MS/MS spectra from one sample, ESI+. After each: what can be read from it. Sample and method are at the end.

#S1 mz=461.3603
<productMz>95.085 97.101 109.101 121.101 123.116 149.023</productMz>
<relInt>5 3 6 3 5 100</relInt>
<annotation>"C7H11+" "" "C8H13+" "" "C9H15+" "C8H5O3+"</annotation>
Call: Ion formula C29H49O4+; adduct and structure open. Class: Benzene and substituted derivatives. Estimated probability 0.98. RT 66.7 min.

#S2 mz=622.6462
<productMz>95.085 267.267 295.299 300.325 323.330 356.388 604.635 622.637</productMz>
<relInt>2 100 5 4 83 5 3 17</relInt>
<annotation>"" "C18H35O+" "C20H39O+" "" "C22H43O+" "C23H50NO+" "" ""</annotation>
Call: Tentative composition C41H84NO2+. Estimated probability 0.86. RT 68.6 min.

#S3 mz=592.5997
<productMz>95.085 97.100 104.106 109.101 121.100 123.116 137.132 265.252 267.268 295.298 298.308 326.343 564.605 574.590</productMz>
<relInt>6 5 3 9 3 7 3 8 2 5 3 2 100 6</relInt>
<annotation>"C7H11+" "C7H13+" "" "C8H13+" "" "C9H15+" "" "C18H33O+" "" "C20H39O+" "" "" "C38H78NO+ loss of CO" "C39H76NO+ loss of H2O"</annotation>
Call: Ion formula C39H78NO2+; adduct and structure open. Estimated probability 0.98. RT 65.1 min.

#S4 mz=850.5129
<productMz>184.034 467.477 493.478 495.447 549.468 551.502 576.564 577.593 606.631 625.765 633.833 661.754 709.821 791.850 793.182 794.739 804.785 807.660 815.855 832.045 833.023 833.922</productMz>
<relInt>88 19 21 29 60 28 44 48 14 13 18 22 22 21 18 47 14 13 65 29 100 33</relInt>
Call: Unknown. RT 68.3 min.

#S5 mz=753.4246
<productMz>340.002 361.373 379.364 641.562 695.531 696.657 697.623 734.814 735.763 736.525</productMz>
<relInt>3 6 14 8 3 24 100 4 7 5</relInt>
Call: Unknown. RT 68.2 min.

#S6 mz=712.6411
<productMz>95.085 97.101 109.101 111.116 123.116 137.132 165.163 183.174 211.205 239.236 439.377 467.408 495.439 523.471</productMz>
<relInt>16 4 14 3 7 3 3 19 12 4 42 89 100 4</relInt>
<annotation>"C7H11+" "" "C8H13+" "" "C9H15+" "" "" "C12H23O+" "C14H27O+" "" "C27H51O4+" "C29H55O4+" "C31H59O4+" ""</annotation>
Call: Lipid: TG 40:0 (C43H82O6, [M+NH4]+). RT 68.3 min.

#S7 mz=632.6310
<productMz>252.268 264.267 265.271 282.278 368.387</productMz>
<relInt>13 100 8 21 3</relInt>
<annotation>"C17H34N+" "C18H34N+" "" "C18H36NO+" ""</annotation>
Call: Lipid: Cer 18:1;O2/24:0 (C42H83NO3, [M+H-H2O]+). Double-bond positions are not determined. RT 66.5 min.

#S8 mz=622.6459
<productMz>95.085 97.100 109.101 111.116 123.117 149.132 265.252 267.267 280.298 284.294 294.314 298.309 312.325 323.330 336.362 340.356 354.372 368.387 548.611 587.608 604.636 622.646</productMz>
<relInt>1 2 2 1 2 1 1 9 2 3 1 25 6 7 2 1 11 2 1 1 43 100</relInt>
<annotation>"" "C7H13+" "C8H13+" "" "C9H15+" "" "" "C18H35O+" "C19H38N+" "C18H38NO+" "" "C19H40NO+" "C20H42NO+" "C22H43O+" "" "" "C23H48NO+" "C24H50NO+" "" "" "C41H82NO+ loss of H2O" "C41H84NO2+ (precursor)"</annotation>
Call: Likely formula C41H83NO2 ([M+H]+, ion C41H84NO2+). Estimated probability 0.88. RT 67.5 min.

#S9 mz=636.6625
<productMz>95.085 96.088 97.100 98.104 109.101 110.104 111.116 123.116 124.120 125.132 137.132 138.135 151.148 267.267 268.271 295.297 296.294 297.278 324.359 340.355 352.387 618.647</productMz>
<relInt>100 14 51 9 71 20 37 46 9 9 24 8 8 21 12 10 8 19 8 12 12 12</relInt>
<annotation>"C7H11+" "" "C7H13+" "" "C8H13+" "" "C8H15+" "C9H15+" "" "C9H17+" "C10H17+" "" "C11H19+" "C18H35O+" "" "C20H39O+" "C19H38NO+" "C19H37O2+" "" "C22H46NO+" "" ""</annotation>
Call: Ion formula C42H86NO2+; adduct and structure open. Estimated probability 0.93. RT 67.6 min.

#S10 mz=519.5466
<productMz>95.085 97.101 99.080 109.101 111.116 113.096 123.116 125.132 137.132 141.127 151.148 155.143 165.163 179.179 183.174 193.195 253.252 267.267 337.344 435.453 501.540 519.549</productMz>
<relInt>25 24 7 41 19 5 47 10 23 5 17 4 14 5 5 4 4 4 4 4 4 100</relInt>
<annotation>"C7H11+" "C7H13+" "C6H11O+" "C8H13+" "C8H15+" "C7H13O+" "C9H15+" "C9H17+" "C10H17+" "C9H17O+" "C11H19+" "C10H19O+" "C12H21+" "C13H23+" "C12H23O+" "C14H25+" "C17H33O+" "C18H35O+" "C23H45O+" "C30H59O+ loss of C6H12" "" "C36H71O+ (precursor)"</annotation>
Call: Likely formula C36H70O ([M+H]+, ion C36H71O+). Estimated probability 0.77. RT 67.5 min.
Possible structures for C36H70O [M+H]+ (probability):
  hexatriacont-27-en-2-one, CCCCCCCCC=CCCCCCCCCCCCCCCCCCCCCCCCCC(C)=O, p=0.14
  hexatriacont-27-en-18-one, CCCCCCCCC=CCCCCCCCCC(=O)CCCCCCCCCCCCCCCCC, p=0.04
  not listed, p=0.82

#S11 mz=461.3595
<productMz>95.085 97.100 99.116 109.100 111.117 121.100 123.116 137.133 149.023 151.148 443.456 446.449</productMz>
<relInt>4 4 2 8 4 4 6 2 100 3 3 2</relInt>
<annotation>"" "" "" "C8H13+" "" "C9H13+" "C9H15+" "" "C8H5O3+" "" "" ""</annotation>
Call: Ion formula C29H49O4+; adduct and structure open. Class: Benzene and substituted derivatives. Estimated probability 0.98. RT 65.7 min.

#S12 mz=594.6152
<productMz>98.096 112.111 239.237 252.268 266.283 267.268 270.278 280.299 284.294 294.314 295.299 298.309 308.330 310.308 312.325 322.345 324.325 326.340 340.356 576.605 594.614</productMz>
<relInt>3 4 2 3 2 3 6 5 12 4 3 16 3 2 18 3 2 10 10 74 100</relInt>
<annotation>"C6H12N+" "C7H14N+" "" "" "" "C18H35O+" "C17H36NO+" "C19H38N+" "C18H38NO+" "C20H40N+" "C20H39O+" "C19H40NO+" "C21H42N+" "" "C20H42NO+" "" "" "C21H44NO+" "C22H46NO+" "C39H78NO+ loss of H2O" "C39H80NO2+ (precursor)"</annotation>
Call: Likely formula C39H79NO2 ([M+H]+, ion C39H80NO2+). Estimated probability 0.88. RT 65.7 min.

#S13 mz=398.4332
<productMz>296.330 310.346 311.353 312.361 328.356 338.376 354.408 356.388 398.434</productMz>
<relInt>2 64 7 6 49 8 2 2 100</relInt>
<annotation>"" "C21H44N+ loss of C5H12O" "" "C21H46N+ loss of C5H10O" "C21H46NO+ loss of C5H10" "C23H48N+ loss of C3H8O" "" "" "C26H56NO+ (precursor)"</annotation>
Call: Ion formula C26H56NO+; adduct and structure open. Estimated probability 0.99. RT 67.2 min.

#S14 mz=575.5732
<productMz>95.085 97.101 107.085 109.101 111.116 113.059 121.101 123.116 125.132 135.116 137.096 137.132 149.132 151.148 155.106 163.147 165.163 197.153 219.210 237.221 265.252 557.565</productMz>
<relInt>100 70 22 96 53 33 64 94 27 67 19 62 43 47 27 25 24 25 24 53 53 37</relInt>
<annotation>"C7H11+" "C7H13+" "C8H11+" "C8H13+" "C8H15+" "C6H9O2+" "C9H13+" "C9H15+" "C9H17+" "C10H15+" "C9H13O+" "C10H17+" "C11H17+" "C11H19+" "C9H15O2+" "C12H19+" "C12H21+" "C12H21O2+" "C16H27+" "C16H29O+" "C18H33O+" "C39H73O+ loss of H2O"</annotation>
Call: Tentative composition C39H75O2+. Estimated probability 0.56. RT 66.0 min.

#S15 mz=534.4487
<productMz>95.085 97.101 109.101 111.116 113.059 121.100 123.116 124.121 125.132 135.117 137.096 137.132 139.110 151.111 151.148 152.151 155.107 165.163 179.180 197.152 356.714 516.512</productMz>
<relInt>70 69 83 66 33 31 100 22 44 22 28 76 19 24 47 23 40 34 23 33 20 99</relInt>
<annotation>"C7H11+" "C7H13+" "C8H13+" "C8H15+" "C6H9O2+" "C9H13+" "C9H15+" "" "C9H17+" "C10H15+" "C9H13O+" "C10H17+" "C9H15O+" "C10H15O+" "C11H19+" "" "C9H15O2+" "C12H21+" "" "" "" ""</annotation>
Call: Ion formula C33H60NO4+; adduct and structure open. Estimated probability 0.96. RT 63.3 min.

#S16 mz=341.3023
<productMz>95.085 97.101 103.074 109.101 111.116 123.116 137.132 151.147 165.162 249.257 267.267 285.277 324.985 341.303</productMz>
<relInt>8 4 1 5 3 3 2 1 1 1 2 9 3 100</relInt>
<annotation>"C7H11+" "C7H13+" "C5H11O2+" "C8H13+" "C8H15+" "C9H15+" "C10H17+" "C11H19+" "C12H21+" "C18H33+ loss of C3H8O3" "C18H35O+ loss of C3H6O2" "C18H37O2+ loss of C3H4O" "" "C21H41O3+ (precursor)"</annotation>
Call: Ion formula C21H41O3+; adduct and structure open. Class: Glycerolipids. Estimated probability 1.00. RT 64.4 min.

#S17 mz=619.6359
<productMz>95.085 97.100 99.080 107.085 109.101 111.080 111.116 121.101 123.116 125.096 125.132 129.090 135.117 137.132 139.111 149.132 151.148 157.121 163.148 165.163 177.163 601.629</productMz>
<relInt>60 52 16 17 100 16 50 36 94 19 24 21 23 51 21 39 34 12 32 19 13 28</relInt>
<annotation>"C7H11+" "C7H13+" "C6H11O+" "C8H11+" "C8H13+" "C7H11O+" "C8H15+" "C9H13+" "C9H15+" "C8H13O+" "C9H17+" "C7H13O2+" "C10H15+" "C10H17+" "C9H15O+" "C11H17+" "C11H19+" "C9H17O2+" "C12H19+" "C12H21+" "C13H21+" ""</annotation>
Call: Likely formula C42H82O2 ([M+H]+, ion C42H83O2+). Estimated probability 0.86. RT 67.5 min.

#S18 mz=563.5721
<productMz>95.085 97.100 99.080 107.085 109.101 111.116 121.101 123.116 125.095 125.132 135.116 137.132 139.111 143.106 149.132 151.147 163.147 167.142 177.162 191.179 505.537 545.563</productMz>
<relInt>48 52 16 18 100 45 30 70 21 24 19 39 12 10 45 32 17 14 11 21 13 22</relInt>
<annotation>"C7H11+" "C7H13+" "C6H11O+" "C8H11+" "C8H13+" "C8H15+" "C9H13+" "C9H15+" "C8H13O+" "C9H17+" "C10H15+" "C10H17+" "C9H15O+" "C8H15O2+" "C11H17+" "C11H19+" "C12H19+" "C11H19O+" "C13H21+" "C14H23+" "" "C38H73O+ loss of H2O"</annotation>
Call: Likely formula C38H74O2 ([M+H]+, ion C38H75O2+). Estimated probability 0.94. RT 65.6 min.

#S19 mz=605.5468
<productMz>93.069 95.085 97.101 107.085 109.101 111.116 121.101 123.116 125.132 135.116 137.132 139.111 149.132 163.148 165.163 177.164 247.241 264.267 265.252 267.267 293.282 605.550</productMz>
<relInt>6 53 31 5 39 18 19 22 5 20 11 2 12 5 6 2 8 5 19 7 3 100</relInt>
<annotation>"C7H9+" "C7H11+" "C7H13+" "C8H11+" "C8H13+" "C8H15+" "C9H13+" "C9H15+" "C9H17+" "C10H15+" "C10H17+" "C9H15O+" "C11H17+" "C12H19+" "C12H21+" "C13H21+" "C18H31+" "" "C18H33O+" "C18H35O+" "C20H37O+" "C39H73O4+ (precursor)"</annotation>
Call: Likely formula C39H74O5 ([M+H-H2O]+, ion C39H73O4+). Class: Glycerolipids. Estimated probability 0.95. RT 64.6 min.

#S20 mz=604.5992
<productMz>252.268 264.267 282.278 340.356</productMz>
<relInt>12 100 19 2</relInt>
<annotation>"C17H34N+" "C18H34N+" "C18H36NO+" ""</annotation>
Call: Cer 18:1;O2/22:0, C40H79NO3, [M+H-H2O]+; ceramide by its class-specific fragments. Double-bond positions are not determined. RT 64.8 min.

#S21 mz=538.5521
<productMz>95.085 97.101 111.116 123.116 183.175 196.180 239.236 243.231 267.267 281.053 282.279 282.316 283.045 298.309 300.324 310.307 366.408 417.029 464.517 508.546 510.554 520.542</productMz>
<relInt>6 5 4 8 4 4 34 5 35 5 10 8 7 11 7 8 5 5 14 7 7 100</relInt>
<annotation>"C7H11+" "C7H13+" "C8H15+" "C9H15+" "" "" "C16H31O+" "C15H31O2+" "C18H35O+" "" "C18H36NO+" "" "" "C19H40NO+" "C19H42NO+" "" "C25H52N+" "" "C32H66N+ loss of C3H6O2" "" "" "C35H70NO+ loss of H2O"</annotation>
Call: Likely formula C35H71NO2 ([M+H]+, ion C35H72NO2+). Estimated probability 0.86. RT 63.2 min.
Possible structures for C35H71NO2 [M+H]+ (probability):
  2-(heptadecylamino)octadec-4-ene-1,3-diol, CCCCCCCCCCCCCC=CC(O)C(CO)NCCCCCCCCCCCCCCCCC, p=0.14
  not listed, p=0.86

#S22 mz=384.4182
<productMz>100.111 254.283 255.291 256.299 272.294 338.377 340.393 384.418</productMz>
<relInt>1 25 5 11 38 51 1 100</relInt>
<annotation>"" "C17H36N+" "" "C17H38N+" "C17H38NO+" "C23H48N+ loss of C2H6O" "" "C25H54NO+ (precursor)"</annotation>
Call: Ion formula C25H54NO+; adduct and structure open. Class: Organonitrogen compounds. Estimated probability 0.96. RT 65.5 min.

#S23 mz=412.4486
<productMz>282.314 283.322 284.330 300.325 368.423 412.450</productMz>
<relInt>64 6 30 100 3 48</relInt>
<annotation>"C19H40N+" "" "C19H42N+" "C19H42NO+" "" "C27H58NO+ (precursor)"</annotation>
Call: Likely formula C27H58NO ([M]+, ion C27H58NO+). Estimated probability 0.92. RT 67.7 min.

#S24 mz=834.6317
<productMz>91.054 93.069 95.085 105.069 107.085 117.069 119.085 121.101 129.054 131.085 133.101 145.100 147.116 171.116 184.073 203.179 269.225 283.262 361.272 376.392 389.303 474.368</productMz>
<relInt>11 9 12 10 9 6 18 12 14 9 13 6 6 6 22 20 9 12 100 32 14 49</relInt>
<annotation>"C7H7+" "C7H9+" "C7H11+" "C8H9+" "C8H11+" "C9H9+" "C9H11+" "C9H13+" "C6H9O3+" "C10H11+" "C10H13+" "C11H13+" "C11H15+" "C13H15+" "C5H15NO4P+" "C15H23+" "C20H29+" "C18H35O2+" "C23H37O3+" "C26H50N+" "C25H41O3+" "C26H53NO4P+"</annotation>
Call: Ion formula C49H89NO7P+; adduct and structure open. Class: Glycerophospholipids. Estimated probability 0.93. RT 64.0 min.

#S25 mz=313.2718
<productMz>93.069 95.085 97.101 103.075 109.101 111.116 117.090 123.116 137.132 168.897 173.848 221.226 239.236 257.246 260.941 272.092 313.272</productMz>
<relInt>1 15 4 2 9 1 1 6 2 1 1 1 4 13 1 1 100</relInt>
<annotation>"C7H9+" "C7H11+" "C7H13+" "C5H11O2+" "C8H13+" "C8H15+" "C6H13O2+" "C9H15+" "C10H17+" "" "" "C16H29+ loss of C3H8O3" "C16H31O+ loss of C3H6O2" "C16H33O2+ loss of C3H4O" "" "" "C19H37O3+ (precursor)"</annotation>
Call: Ion formula C19H37O3+; adduct and structure open. Class: Glycerolipids. Estimated probability 1.00. RT 64.5 min.

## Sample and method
Organism: Homo sapiens
Mass spectrometer: LTQ Orbitrap Velos
Preparation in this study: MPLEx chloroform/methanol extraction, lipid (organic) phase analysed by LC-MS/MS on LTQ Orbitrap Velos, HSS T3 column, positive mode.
Extract: MPLEx chloroform phase (lipids)
Time: 12 h
Treatment: mock infection
Method: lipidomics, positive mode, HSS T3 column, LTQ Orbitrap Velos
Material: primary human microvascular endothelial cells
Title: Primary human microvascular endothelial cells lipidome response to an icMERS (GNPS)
